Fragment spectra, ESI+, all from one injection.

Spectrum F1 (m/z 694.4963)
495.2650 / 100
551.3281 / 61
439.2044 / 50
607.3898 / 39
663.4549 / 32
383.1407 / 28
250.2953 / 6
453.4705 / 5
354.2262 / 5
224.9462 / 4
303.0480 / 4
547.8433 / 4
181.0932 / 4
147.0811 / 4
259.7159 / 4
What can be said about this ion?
Not annotated. RT = 6.7 min

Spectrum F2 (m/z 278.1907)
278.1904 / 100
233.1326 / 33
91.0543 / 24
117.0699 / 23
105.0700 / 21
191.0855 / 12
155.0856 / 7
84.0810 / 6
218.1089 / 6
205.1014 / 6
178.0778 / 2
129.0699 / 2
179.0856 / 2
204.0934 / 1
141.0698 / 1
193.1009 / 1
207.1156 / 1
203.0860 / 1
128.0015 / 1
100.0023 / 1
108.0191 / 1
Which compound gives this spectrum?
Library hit: Amitriptyline; C20H23N; [M+H]+; CN(C)CCC=C1c2ccccc2CCc2ccccc21. Compound class: Benzenoids > Dibenzocycloheptenes. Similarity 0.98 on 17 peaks. RT = 5.6 min.
Peak assignments: 84.0810 C5H10N+; 91.0543 C7H7+ benzyl/tropylium; 105.0700 C8H9+; 117.0699 C9H9+; 129.0699 C10H9+; 141.0698 C11H9+; 155.0856 C12H11+; 179.0856 C14H11+ loss of C6H13N; 191.0855 C15H11+ loss of C5H13N; 193.1009 C15H13+ loss of C5H11N; 205.1014 C16H13+ (piece *C=C1c2ccccc2CCc2ccccc21); 218.1089 C17H14+•; 233.1326 C18H17+ loss of C2H7N; 278.1904 C20H24N+ precursor

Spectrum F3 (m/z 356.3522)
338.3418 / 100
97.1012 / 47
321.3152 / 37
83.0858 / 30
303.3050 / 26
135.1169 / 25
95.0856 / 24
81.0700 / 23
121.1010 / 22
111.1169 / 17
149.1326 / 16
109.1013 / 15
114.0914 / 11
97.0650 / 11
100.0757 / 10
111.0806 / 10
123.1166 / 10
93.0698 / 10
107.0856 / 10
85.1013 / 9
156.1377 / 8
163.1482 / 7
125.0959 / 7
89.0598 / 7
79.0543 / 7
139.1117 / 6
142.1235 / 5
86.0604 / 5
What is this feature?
Ion formula C22H46NO2+; adduct and structure open. Likely class: Fatty Acyls. Estimated probability 1.00. RT = 6.5 min.
Peak assignments: 79.0543 C6H7+; 81.0700 C6H9+; 83.0858 C6H11+; 85.1013 C6H13+; 86.0604 C4H8NO+; 93.0698 C7H9+; 95.0856 C7H11+; 97.0650 C6H9O+; 97.1012 C7H13+; 100.0757 C5H10NO+; 107.0856 C8H11+; 109.1013 C8H13+; 111.0806 C7H11O+; 111.1169 C8H15+; 114.0914 C6H12NO+; 121.1010 C9H13+; 123.1166 C9H15+; 125.0959 C8H13O+; 135.1169 C10H15+; 139.1117 C9H15O+; 142.1235 C8H16NO+; 149.1326 C11H17+; 156.1377 C9H18NO+; 163.1482 C12H19+; 303.3050 C22H39+ loss of 2 H2O + NH3; 321.3152 C22H41O+ loss of H2O + NH3; 338.3418 C22H44NO+ loss of H2O

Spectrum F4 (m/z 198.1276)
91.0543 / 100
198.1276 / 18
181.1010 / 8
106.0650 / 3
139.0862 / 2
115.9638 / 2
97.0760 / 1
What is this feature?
Ion formula C14H16N+; adduct and structure open. Likely class: Benzene and substituted derivatives. Estimated probability 1.00. RT = 8.1 min.
Peak assignments: 91.0543 C7H7+; 181.1010 C14H13+ loss of NH3; 198.1276 C14H16N+ precursor

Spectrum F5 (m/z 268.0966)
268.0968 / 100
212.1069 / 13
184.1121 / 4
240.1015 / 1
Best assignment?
Ion formula C16H14NO3+; adduct and structure open. Likely class: Coumarins and derivatives. Estimated probability 1.00. RT = 5.6 min.
Chance of each structure: Coumarin 343, O=C(O)c1cc2cc3c4c(c2oc1=O)CCCN4CCC3 as [M+H-H2O]+ (0.30); Cc1cc(=O)oc2c1c(=O)n1c3c(cccc23)CCC1 as [M+H]+ (0.04); something else (0.66)
Peak assignments: 184.1121 C13H14N+ loss of C3O3; 212.1069 C14H14NO+ loss of C2O2; 240.1015 C15H14NO2+ loss of CO; 268.0968 C16H14NO3+ precursor

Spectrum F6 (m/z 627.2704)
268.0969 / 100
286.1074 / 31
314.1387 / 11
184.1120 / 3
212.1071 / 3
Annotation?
Ion formula C36H39N2O8+; adduct and structure open. Likely class: Coumarins and derivatives. Estimated probability 0.99. RT = 5.6 min.
Chance of each structure for C18H19NO4 [2M+H]+: Coumarin 314, CCOC(=O)c1cc2cc3c4c(c2oc1=O)CCCN4CCC3 (0.30); something else (0.70)
Peak assignments: 268.0969 C16H14NO3+; 286.1074 C16H16NO4+; 314.1387 C18H20NO4+

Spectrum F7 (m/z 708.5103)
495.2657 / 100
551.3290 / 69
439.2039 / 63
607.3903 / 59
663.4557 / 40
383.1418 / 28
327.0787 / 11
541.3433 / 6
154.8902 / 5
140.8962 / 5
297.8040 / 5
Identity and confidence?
Unassigned. RT = 6.4 min

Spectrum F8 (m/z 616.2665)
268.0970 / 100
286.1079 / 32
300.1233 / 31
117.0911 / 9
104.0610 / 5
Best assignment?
No annotation. RT = 5.5 min

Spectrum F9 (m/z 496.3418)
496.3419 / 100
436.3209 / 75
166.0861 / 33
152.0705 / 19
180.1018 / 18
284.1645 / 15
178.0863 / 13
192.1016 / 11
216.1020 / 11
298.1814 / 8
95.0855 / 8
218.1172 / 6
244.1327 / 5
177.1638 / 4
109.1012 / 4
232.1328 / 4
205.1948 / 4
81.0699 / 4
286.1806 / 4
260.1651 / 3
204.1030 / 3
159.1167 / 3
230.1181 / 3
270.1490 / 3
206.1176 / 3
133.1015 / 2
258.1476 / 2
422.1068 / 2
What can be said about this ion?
Ion formula C31H46NO4+; adduct and structure open. Estimated probability 0.99. RT = 6.3 min.
Peak assignments: 81.0699 C6H9+; 95.0855 C7H11+; 109.1012 C8H13+; 152.0705 C8H10NO2+; 166.0861 C9H12NO2+; 177.1638 C13H21+; 178.0863 C10H12NO2+; 180.1018 C10H14NO2+; 192.1016 C11H14NO2+; 205.1948 C15H25+; 216.1020 C13H14NO2+; 218.1172 C13H16NO2+; 232.1328 C14H18NO2+; 244.1327 C15H18NO2+; 260.1651 C16H22NO2+; 284.1645 C18H22NO2+; 286.1806 C18H24NO2+; 298.1814 C19H24NO2+; 436.3209 C29H42NO2+ loss of C2H4O2; 496.3419 C31H46NO4+ precursor

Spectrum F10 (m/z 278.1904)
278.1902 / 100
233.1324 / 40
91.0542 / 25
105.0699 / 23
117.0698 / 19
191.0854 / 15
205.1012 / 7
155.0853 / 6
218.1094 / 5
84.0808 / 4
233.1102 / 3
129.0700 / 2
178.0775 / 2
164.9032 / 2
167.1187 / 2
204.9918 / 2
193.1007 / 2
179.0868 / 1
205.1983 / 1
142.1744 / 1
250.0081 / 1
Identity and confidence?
Ion formula C20H24N+; adduct and structure open. Likely class: Dibenzocycloheptenes. Estimated probability 1.00. RT = 8.1 min.
Peak assignments: 84.0808 C5H10N+; 91.0542 C7H7+; 105.0699 C8H9+; 117.0698 C9H9+; 129.0700 C10H9+; 155.0853 C12H11+; 191.0854 C15H11+ loss of C5H13N; 205.1012 C16H13+ loss of C4H11N; 218.1094 C17H14+•; 233.1324 C18H17+ loss of C2H7N; 278.1902 C20H24N+ precursor

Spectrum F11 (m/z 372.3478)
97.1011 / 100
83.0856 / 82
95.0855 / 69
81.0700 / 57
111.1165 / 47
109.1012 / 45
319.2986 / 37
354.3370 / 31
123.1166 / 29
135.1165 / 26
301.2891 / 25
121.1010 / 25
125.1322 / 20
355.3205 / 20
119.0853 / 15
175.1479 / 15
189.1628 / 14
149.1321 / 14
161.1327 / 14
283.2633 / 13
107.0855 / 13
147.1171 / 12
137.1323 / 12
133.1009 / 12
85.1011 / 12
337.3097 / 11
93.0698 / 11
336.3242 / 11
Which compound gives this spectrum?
Ion formula C22H46NO3+; adduct and structure open. Estimated probability 1.00. RT = 6.0 min.
Peak assignments: 81.0700 C6H9+; 83.0856 C6H11+; 85.1011 C6H13+; 93.0698 C7H9+; 95.0855 C7H11+; 97.1011 C7H13+; 107.0855 C8H11+; 109.1012 C8H13+; 111.1165 C8H15+; 119.0853 C9H11+; 121.1010 C9H13+; 123.1166 C9H15+; 125.1322 C9H17+; 133.1009 C10H13+; 135.1165 C10H15+; 137.1323 C10H17+; 147.1171 C11H15+; 149.1321 C11H17+; 161.1327 C12H17+; 175.1479 C13H19+; 189.1628 C14H21+; 283.2633 C18H35O2+ loss of C4H11NO; 301.2891 C22H37+ loss of H9NO3; 319.2986 C22H39O+ loss of 2 H2O + NH3; 336.3242 C22H42NO+ loss of 2 H2O; 337.3097 C22H41O2+ loss of H2O + NH3; 354.3370 C22H44NO2+ loss of H2O; 355.3205 C22H43O3+ loss of NH3

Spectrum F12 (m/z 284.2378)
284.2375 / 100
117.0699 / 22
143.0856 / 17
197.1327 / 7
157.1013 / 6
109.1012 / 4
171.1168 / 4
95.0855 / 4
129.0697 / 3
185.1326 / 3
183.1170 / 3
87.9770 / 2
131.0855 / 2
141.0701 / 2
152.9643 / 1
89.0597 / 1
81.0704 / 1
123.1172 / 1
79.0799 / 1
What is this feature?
Ion formula C20H30N+; adduct and structure open. Estimated probability 1.00. RT = 5.4 min.
Peak assignments: 81.0704 C6H9+; 95.0855 C7H11+; 109.1012 C8H13+; 117.0699 C9H9+; 123.1172 C9H15+; 129.0697 C10H9+; 131.0855 C10H11+; 141.0701 C11H9+; 143.0856 C11H11+; 157.1013 C12H13+; 171.1168 C13H15+; 183.1170 C14H15+; 185.1326 C14H17+ loss of C6H13N; 197.1327 C15H17+ loss of C5H13N; 284.2375 C20H30N+ precursor

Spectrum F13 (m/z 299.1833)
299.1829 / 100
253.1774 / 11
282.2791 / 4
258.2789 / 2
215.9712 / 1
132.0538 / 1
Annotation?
C14H28NaO5+; most likely C14H28O5 as [M+Na]+. No structure assigned. Another ion of the same compound would help confirm this. Estimated probability 0.91. RT = 5.8 min.
Peak assignments: 253.1774 C13H26NaO3+ loss of CH2O2; 299.1829 C14H28NaO5+ precursor

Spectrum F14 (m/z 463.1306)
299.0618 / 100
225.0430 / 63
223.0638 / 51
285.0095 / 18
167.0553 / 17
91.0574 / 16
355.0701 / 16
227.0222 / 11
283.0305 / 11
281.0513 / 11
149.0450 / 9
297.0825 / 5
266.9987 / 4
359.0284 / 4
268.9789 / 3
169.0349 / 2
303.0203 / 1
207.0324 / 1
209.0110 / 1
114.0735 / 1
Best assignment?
Level 2: C23H25F3N2O5S | [M+H-2H2O]+ | c1ccc2c(c1S(=O)(=O)N1C(C)CN(c3ccc(OC(F)(F)F)cc3)CC1C)CC(C(=O)O)C2 Regioisomers cannot be ruled out by MS2. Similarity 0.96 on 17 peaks. RT = 6.2 min.
Peak assignments: 91.0574 C4H11S+; 281.0513 C16H7F2N2O+; 299.0618 C16H9F2N2O2+; 303.0203 C15H6F3N2S+; 359.0284 C17H9F2N2O3S+

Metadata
Instrument: Q Exactive
Preparation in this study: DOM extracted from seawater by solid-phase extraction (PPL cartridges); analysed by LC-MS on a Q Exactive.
Sample metadata: run type: pooled QC; method: Q Exactive LC-MS
Title: DOM - Curacao Coral Reef
Keywords: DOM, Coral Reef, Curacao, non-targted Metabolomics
